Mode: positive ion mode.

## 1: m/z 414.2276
small (0-10%): 402.226 247.135 217.123 [C14H17O2+] 207.100 [C12H15O3+] 159.116 129.054 [C6H9O3+] 107.085
medium (10-30%): 385.200 [C23H29O5+ (loss of CH3N)] 135.081 [C9H11O+] 133.065 [C9H9O+]
large (30-100%): 414.229 [C24H32NO5+ (precursor)] 397.202 [C24H29O5+ (loss of NH3)] 263.128 [C15H19O4+] 251.129 [C17H17NO+•] 119.086 [C9H11+]
Annotation: Ion formula C24H32NO5+; adduct and structure open. tR 0.9 min.

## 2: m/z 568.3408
small (0-10%): 550.326 [C30H49NO6P+ (loss of H2O)]
medium (10-30%): 526.294 [C27H45NO7P+ (loss of C3H6)] 385.275 [C25H37O3+]
large (30-100%): 568.339 [C30H51NO7P+ (precursor)] 184.073 [C5H15NO4P+]
Annotation: Ion formula C30H51NO7P+; adduct and structure open. Class: Glycerophospholipids. tR 1.1 min.

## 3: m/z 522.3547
small (0-10%): 489.299 489.231 416.214 414.318 414.261 375.161 361.178 271.153 124.999 [C2H6O4P+]
medium (10-30%): 397.295
large (30-100%): 522.356 [C26H53NO7P+ (precursor)] 358.368 [C22H48NO2+] 184.072 [C9H12O4+•]
Annotation: Ion formula C26H53NO7P+; adduct and structure open. tR 1.5 min.

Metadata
Organism or sample type: Mus musculus
Run details: time: 1 year old; method: QTOF positive mode; sex: female; material: retinal tissue
Data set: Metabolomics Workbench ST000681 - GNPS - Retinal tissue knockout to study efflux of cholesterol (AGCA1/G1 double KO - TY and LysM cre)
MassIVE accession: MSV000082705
